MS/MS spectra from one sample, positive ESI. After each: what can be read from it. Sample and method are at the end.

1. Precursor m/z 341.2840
strong (>30%): 341.2841 [C24H37O+ precursor] 95.0860 [C7H11+] 323.2731 119.0858 [C9H11+] 107.0859 [C8H11+] 81.0707 [C6H9+] 109.1016 [C8H13+]
medium (5-30%): 121.1015 [C9H13+] 133.1013 [C10H13+] 93.0705 [C7H9+] 105.0701 [C8H9+] 69.0706 [C5H9+] 159.1167 [C12H15+] 145.1009 [C11H13+] 55.0551 [C4H7+] 203.1793 [C15H23+] 67.0550 [C5H7+] 147.1168 [C11H15+] 135.1170 [C10H15+] 161.1329 [C12H17+] 201.1641 [C15H21+] 187.1479 [C14H19+] 157.1012 [C12H13+] 191.1798 [C14H23+] 171.1171 [C13H15+] 123.1171 [C9H15+] 79.0549 [C6H7+] 131.0858 [C10H11+]
Call: Composition C24H37O+; not identified further. (p = 1.00). CE 27.5.

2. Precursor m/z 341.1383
strong (>30%): 137.0597 [C8H9O2+] 175.0754 [C11H11O2+]
medium (5-30%): 151.0754 [C9H11O2+] 291.1015 [C19H15O3+] 133.0649 [C9H9O+] 219.0806 [C16H11O+] 161.0598 [C10H9O2+] 251.1068 [C17H15O2+] 187.0752 [C12H11O2+] 122.0364 177.0910 [C11H13O2+] 311.1272 279.1011 323.1272 341.1391 [C20H21O5+ precursor] 231.0804 [C17H11O+] 203.0863 [C16H11+] 105.0702 [C8H9+] 248.0824 147.0804 [C10H11O+] 263.1067 [C18H15O2+] 191.0855 [C15H11+] 91.0547 [C7H7+] 131.0492 [C9H7O+] 199.0753 [C13H11O2+]
weak (<5%): 271.0960 259.0760 [C18H11O2+] 247.0755 [C17H11O2+]
Call: Composition C20H21O5+; not identified further. (p = 1.00). CE 27.5.

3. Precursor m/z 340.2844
strong (>30%): 340.2847 [C20H38NO3+ precursor] 60.0452 [C2H6NO+]
medium (5-30%): 69.0707 [C5H9+] 83.0862 [C6H11+] 95.0861 [C7H11+] 55.0551 [C4H7+] 81.0706 [C6H9+] 298.2740 [C18H36NO2+] 280.2632 67.0550 [C5H7+] 97.1016 [C7H13+] 142.1592 [C9H20N+] 109.1014 [C8H13+] 263.2364
weak (<5%): 91.0548 [C7H7+] 93.0705 [C7H9+] 57.0707 [C4H9+] 119.0857 [C9H11+] 133.1016 [C10H13+] 154.1228 [C9H16NO+] 322.2736 105.0703 [C8H9+] 121.1010 [C9H13+] 137.0961 [C9H13O+] 107.0860 [C8H11+] 123.1172 [C9H15+] 245.2267 [C18H29+] 147.1168 [C11H15+]
Call: Composition C20H38NO3+; not identified further. (p = 1.00). CE 27.5.

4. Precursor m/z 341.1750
strong (>30%): 137.0598 [C8H9O2+] 151.0755 [C9H11O2+] 133.0649 [C9H9O+] 177.0911 [C11H13O2+]
medium (5-30%): 163.0755 [C10H11O2+] 147.0805 [C10H11O+] 131.0493 [C9H7O+] 121.0651 [C8H9O+] 309.1489 [C20H21O3+] 165.0913 [C10H13O2+] 341.1788 [C21H25O4+ precursor] 326.1514 105.0704 [C8H9+] 136.0520 [C8H8O2+•] 146.0728 107.0496 [C7H7O+] 91.0548 [C7H7+] 103.0548 [C8H7+] 189.0910 [C12H13O2+] 122.0365 175.0755 [C11H11O2+] 150.0677 162.0676 79.0550 [C6H7+] 145.0649 [C10H9O+] 135.0807 [C9H11O+]
weak (<5%): 117.0701 [C9H9+] 169.0495
Call: Level 3: related to the [M+H-2H2O]+ ion of Secoisolariciresinol, COc1cc(CC(CO)C(CO)Cc2ccc(O)c(OC)c2)ccc1O, with +CH2 (+14.0157 Da). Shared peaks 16, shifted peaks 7. Ion formula C21H25O4+. Probably one more CH2 (methylated form or homolog); the site is not known. The scaffold is a hypothesis. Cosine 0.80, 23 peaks. CE 27.5.

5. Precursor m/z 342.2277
strong (>30%): 214.1802 [C12H24NO2+]
medium (5-30%): 116.1073 [C6H14NO+] 226.1437 [C12H20NO3+] 196.1697 [C12H22NO+] 71.0863 [C5H11+] 98.0969 [C6H12N+] 55.0551 [C4H7+] 244.1543 [C12H22NO4+] 83.0498 [C5H7O+] 342.2274 [C18H32NO5+ precursor] 101.0602 [C5H9O2+]
weak (<5%): 324.2173 [C18H30NO4+] 111.0445 [C6H7O2+] 86.0607 [C4H8NO+] 96.0812 99.0810 223.0866 173.0811 97.0653 154.1592 108.0813 166.1592 178.1589 215.1841 81.0706 129.0548
Call: Ion formula probably C18H32NO5+. (p = 0.81). CE 27.5.

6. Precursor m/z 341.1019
strong (>30%): 150.0677 [C9H10O2+•] 193.0497 [C10H9O4+] 149.0598 [C9H9O2+] 135.0442 [C8H7O2+] 121.0651 [C8H9O+] 163.0390 [C9H7O3+]
medium (5-30%): 91.0548 [C7H7+] 178.0262 [C9H6O4+•] 191.0338 [C10H7O4+] 107.0496 [C7H7O+] 103.0547 [C8H7+] 93.0705 [C7H9+] 95.0497 [C6H7O+] 133.0284 [C8H5O2+] 137.0599 [C8H9O2+] 79.0549 [C6H7+] 150.0313 134.0365 119.0496 [C8H7O+] 120.0211 131.0493 [C9H7O+] 161.0236 [C9H5O3+]
weak (<5%): 89.0390 [C7H5+] 163.0754 [C10H11O2+] 341.1016 [C19H17O6+ precursor] 81.0341 291.1016 309.0747
Call: Composition C19H17O6+; not identified further. (p = 0.98). CE 27.5.

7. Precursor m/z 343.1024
strong (>30%): 135.0442 [C8H7O2+]
medium (5-30%): 107.0496 [C7H7O+] 95.0497 [C6H7O+] 153.0547 [C8H9O3+] 177.0547 [C10H9O3+] 79.0549 [C6H7+] 195.0653 [C10H11O4+] 109.0289 [C6H5O2+] 151.0390 [C8H7O3+] 69.0343 [C4H5O+] 173.0447 [C7H9O5+] 149.0598 [C9H9O2+]
weak (<5%): 121.0652 [C8H9O+] 123.0444 85.0291 97.0290 167.0706 109.0652 91.0546 103.0547
Call: Composition C15H19O9+; not identified further. (p = 1.00). CE 27.5.

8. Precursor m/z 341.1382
strong (>30%): 137.0598 [C8H9O2+] 163.0390 [C9H7O3+] 187.0753 [C12H11O2+] 323.1277 [C20H19O4+] 291.1012
medium (5-30%): 179.0340 [C9H7O4+] 341.1391 [C20H21O5+ precursor] 217.0858 [C13H13O3+] 311.1278 [C19H19O4+] 189.0907 [C12H13O2+] 248.0828 [C17H12O2+•] 279.1012 135.0442 [C8H7O2+] 263.1070 [C18H15O2+] 133.0283 [C8H5O2+] 174.0679 [C11H10O2+•] 231.0806 [C17H11O+] 270.0894 [C16H14O4+•] 175.0753 [C11H11O2+] 219.0803 [C16H11O+] 271.0958 203.0857 [C16H11+] 129.0698 [C10H9+] 296.1047 122.0363 157.0647 [C11H9O+] 247.0748 89.0392 [C7H5+]
Call: Composition C20H21O5+; not identified further. (p = 1.00). CE 27.5.

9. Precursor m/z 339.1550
strong (>30%): 177.0660 [C9H9N2O2+] 164.0707 [C9H10NO2+] 136.0758 [C8H10NO+] 182.0814 [C9H12NO3+]
medium (5-30%): 85.0291 [C4H5O2+] 107.0496 [C7H7O+] 129.0449 [C8H5N2+] 122.0603 [C7H8NO+] 167.0705 [C9H11O3+] 69.0344 [C4H5O+] 79.0549 [C6H7+] 97.0289 [C5H5O2+] 231.1490 [C14H19N2O+] 135.0443 [C8H7O2+] 81.0342 [C5H5O+] 203.0342 163.0392 [C9H7O3+] 109.0288 [C6H5O2+] 127.0393 [C6H7O3+] 339.1548 [C16H23N2O6+ precursor]
weak (<5%): 150.0551 [C8H8NO2+] 70.0659 [C4H8N+] 238.0715 67.0551 81.0705 304.1163 61.0291 159.0552
Call: Ion formula probably C16H23N2O6+. (p = 0.61). CE 27.5.
Structure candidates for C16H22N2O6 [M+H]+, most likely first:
Terezine F, COC1=NC(OC)(C(C)C)C(=O)NC1(O)C(O)c1ccc(O)cc1 0.14
none of these 0.86

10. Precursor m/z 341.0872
strong (>30%): 179.0339 [C9H7O4+]
medium (5-30%): 147.0553 123.0443 [C7H7O2+] 133.0286 [C8H5O2+]
weak (<5%): 85.0291 [C4H5O2+] 151.0393 [C8H7O3+] 163.0391 135.0441 [C8H7O2+] 97.0290 [C5H5O2+]
Call: Neutral formula C15H16O9 ([M+H]+); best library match Esculin, SMILES O=c1ccc2cc(OC3OC(CO)C(O)C(O)C3O)c(O)cc2o1. Could also be Cichoriin (O=c1ccc2cc(O)c(OC3OC(CO)C(O)C(O)C3O)cc2o1). Belongs to Coumarins and derivatives. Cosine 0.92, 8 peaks. CE 27.5.

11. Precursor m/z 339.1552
strong (>30%): 152.0707 [C8H10NO2+] 164.0707 [C9H10NO2+] 136.0758 [C8H10NO+] 182.0814 [C9H12NO3+]
medium (5-30%): 303.1338 [C16H19N2O4+] 122.0603 [C7H8NO+] 124.0759 [C7H10NO+] 170.0812 [C8H12NO3+] 321.1440 110.0604 [C6H8NO+] 81.0706 [C6H9+] 150.0549 [C8H8NO2+] 140.0704 [C7H10NO2+] 79.0549 [C6H7+] 134.0602 [C8H8NO+]
weak (<5%): 123.0684 94.0658 [C6H8N+] 96.0813 339.1553 [C16H23N2O6+ precursor] 168.0659 108.0812 147.0443 91.0549 67.0549 93.0703 285.1232 107.0493 95.0498
Call: Composition C16H23N2O6+; not identified further. (p = 0.93). CE 27.5.

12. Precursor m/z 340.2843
strong (>30%): 340.2849 [C20H38NO3+ precursor]
medium (5-30%): 69.0707 [C5H9+] 60.0453 [C2H6NO+] 55.0551 [C4H7+] 83.0862 [C6H11+] 81.0706 [C6H9+] 95.0862 [C7H11+] 298.2743 [C18H36NO2+] 280.2633 [C18H34NO+] 97.1017 [C7H13+] 114.1281 [C7H16N+] 67.0550 [C5H7+] 109.1016 [C8H13+] 182.1541 [C11H20NO+] 263.2373 [C18H31O+] 93.0705 [C7H9+]
weak (<5%): 121.1017 [C9H13+] 133.1012 [C10H13+] 107.0857 [C8H11+] 57.0707 [C4H9+] 100.1125 [C6H14N+] 111.1170 [C8H15+] 200.1647 [C11H22NO2+] 123.1170 [C9H15+] 322.2740 [C20H36NO2+] 105.0703 [C8H9+] 79.0548 [C6H7+] 119.0859 [C9H11+]
Call: Composition C20H38NO3+; not identified further. (p = 0.99). CE 27.5.

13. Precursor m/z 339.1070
strong (>30%): 109.0288 [C6H5O2+] 107.0495 [C7H7O+] 135.0441 [C8H7O2+] 151.0391 [C8H7O3+] 177.0547 [C10H9O3+] 95.0497 [C6H7O+] 81.0342 [C5H5O+] 149.0599 [C9H9O2+] 69.0343 [C4H5O+] 127.0392 [C6H7O3+] 79.0549 [C6H7+]
medium (5-30%): 125.0235 [C6H5O3+] 195.0652 [C10H11O4+] 339.1072 [C16H19O8+ precursor] 97.0289 [C5H5O2+] 123.0442 [C7H7O2+] 85.0291 [C4H5O2+] 109.0651 [C7H9O+] 121.0651 [C8H9O+] 103.0547 [C8H7+] 153.0546 [C8H9O3+] 321.0972 [C16H17O7+] 91.0548 [C7H7+] 53.0394 [C4H5+] 93.0705 [C7H9+] 167.0342 [C8H7O4+] 67.0550 [C5H7+] 71.0135 [C3H3O2+]
Call: Composition C16H19O8+; not identified further. (p = 0.99). CE 27.5.

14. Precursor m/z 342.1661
strong (>30%): 195.1130 [C10H15N2O2+] 139.0503 [C6H7N2O2+] 103.0758 [C5H11O2+]
medium (5-30%): 324.1555 [C15H22N3O5+] 111.0557 [C5H7N2O+] 167.1182 [C9H15N2O+] 163.0967 [C7H15O4+] 125.0711 [C6H9N2O+] 180.0374 150.0914 [C9H12NO+] 126.0553 [C6H8NO2+] 163.0390 [C9H7O3+] 164.0423 85.0291 [C4H5O2+] 85.0654 [C5H9O+] 179.0341 [C9H7O4+] 223.1082 [C11H15N2O3+] 122.0969 [C8H12N+] 99.0559 [C4H7N2O+]
weak (<5%): 86.0972 [C5H12N+] 84.0814 [C5H10N+] 57.0708 [C4H9+] 127.0757 [C7H11O2+] 57.0344 [C3H5O+] 135.0445 [C8H7O2+] 69.0706 153.0648 127.0505
Call: Ion C15H24N3O6+, likely [M+H]+ of C15H23N3O6; structure open. Class: Carboxylic acids and derivatives. (p = 0.86). CE 27.5.

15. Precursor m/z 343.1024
strong (>30%): 135.0441 [C8H7O2+]
medium (5-30%): 107.0496 [C7H7O+] 177.0547 [C10H9O3+] 95.0497 [C6H7O+] 153.0547 [C8H9O3+] 79.0549 [C6H7+] 195.0653 [C10H11O4+] 151.0390 [C8H7O3+] 109.0288 [C6H5O2+] 149.0598 [C9H9O2+] 173.0446 [C7H9O5+] 69.0343 [C4H5O+]
weak (<5%): 121.0650 123.0443 85.0291 91.0547 93.0704 97.0288
Call: Composition C15H19O9+; not identified further. (p = 1.00). CE 27.5.

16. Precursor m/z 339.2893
strong (>30%): 339.2896 [C21H39O3+ precursor] 69.0707 [C5H9+] 55.0551 [C4H7+] 83.0862 [C6H11+] 81.0706 [C6H9+]
medium (5-30%): 95.0862 [C7H11+] 67.0551 [C5H7+] 121.1013 [C9H13+] 57.0344 [C3H5O+] 97.1017 [C7H13+] 57.0707 [C4H9+] 93.0705 [C7H9+] 109.1016 [C8H13+] 107.0858 [C8H11+] 79.0549 [C6H7+] 135.1170 [C10H15+] 265.2535 [C18H33O+] 71.0862 [C5H11+] 97.0652 [C6H9O+]
weak (<5%): 149.1327 [C11H17+] 85.1017 [C6H13+] 111.1169 [C8H15+] 247.2422 [C18H31+] 123.1166 [C9H15+] 163.1483 [C12H19+] 71.0498 [C4H7O+] 111.0805 [C7H11O+] 177.1642 [C13H21+]
Call: Ion C21H39O3+, likely [M+H-H2O]+ of C21H40O4; structure open. Class: Glycerolipids. (p = 0.98). CE 27.5.

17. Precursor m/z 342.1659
strong (>30%): 195.1129 [C10H15N2O2+] 139.0502 [C6H7N2O2+] 135.0442 [C8H7O2+]
medium (5-30%): 324.1551 111.0556 [C5H7N2O+] 86.0970 [C5H12N+] 167.1181 [C9H15N2O+] 252.0935 324.1148 125.0712 [C6H9N2O+] 261.0991 116.0709 [C5H10NO2+] 85.0290 [C4H5O2+] 153.0546 [C8H9O3+] 223.1079 [C11H15N2O3+] 333.1208 150.0914 [C9H12NO+] 126.0554 [C6H8NO2+] 95.0498 [C6H7O+] 70.0660 [C4H8N+] 98.9760 149.0123 69.0343 [C4H5O+] 79.0549 [C6H7+] 69.0708 [C5H9+] 81.0341 [C5H5O+]
weak (<5%): 243.0885 180.0718
Call: Ion C15H24N3O6+, likely [M+H]+ of C15H23N3O6; structure open. Class: Carboxylic acids and derivatives. (p = 0.84). CE 27.5.

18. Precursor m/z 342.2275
strong (>30%): 244.1545 [C12H22NO4+] 226.1438 [C12H20NO3+]
medium (5-30%): 116.1074 [C6H14NO+] 86.0607 [C4H8NO+] 142.0865 [C7H12NO2+] 214.1801 [C12H24NO2+] 342.2281 [C18H32NO5+ precursor] 98.0970 [C6H12N+] 71.0863 [C5H11+] 143.1068 [C8H15O2+] 208.1332 [C12H18NO2+] 55.0551 [C4H7+] 83.0498 [C5H7O+] 96.0813 [C6H10N+] 164.1073 [C10H14NO+] 111.0446 [C6H7O2+] 119.0860 [C9H11+] 245.1578
weak (<5%): 182.1539 [C11H20NO+] 101.0603 [C5H9O2+] 190.1228 99.0809 [C6H11O+] 324.2169 142.1229 97.0652 81.0706 91.0550 62.0609
Call: Ion formula probably C18H32NO5+. (p = 0.82). CE 27.5.

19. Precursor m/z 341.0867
strong (>30%): 179.0339 [C9H7O4+]
medium (5-30%): 123.0443 [C7H7O2+] 133.0285 [C8H5O2+]
weak (<5%): 151.0390 [C8H7O3+] 163.0389 135.0441 [C8H7O2+] 85.0290 [C4H5O2+]
Call: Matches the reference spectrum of Esculin. Formula C15H16O9, ion [M+H]+, structure O=c1ccc2cc(OC3OC(CO)C(O)C(O)C3O)c(O)cc2o1. The isomer Cichoriin (O=c1ccc2cc(O)c(OC3OC(CO)C(O)C(O)C3O)cc2o1) fits about as well. Belongs to Phenylpropanoids and polyketides > Coumarins and derivatives. CE 27.5.

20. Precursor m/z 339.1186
strong (>30%): 177.0659 [C9H9N2O2+]
medium (5-30%): 85.0290 [C4H5O2+] 129.0448 [C8H5N2+] 69.0343 [C4H5O+] 97.0289 [C5H5O2+]
weak (<5%): 164.0706 [C9H10NO2+] 127.0391 159.0554 81.0342 136.0759 61.0293 130.0288 339.1181 [C15H19N2O7+ precursor] 109.0287 122.0603 145.0496 182.0811
Call: Ion C15H19N2O7+, likely [M+H]+ of C15H18N2O7; structure open. (p = 0.99). CE 27.5.
Structure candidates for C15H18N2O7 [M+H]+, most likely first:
O=c1[nH]c(COC2OC(CO)C(O)C(O)C2O)nc2ccccc12 (in silico) 0.22
none of these 0.78

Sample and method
Organism listed for the study: Hydrangea macrophylla
MS platform: Q Exactive
Dataset: Reference metabolome of Hydrangea macrophylla, several tissues, redundant spectra removed
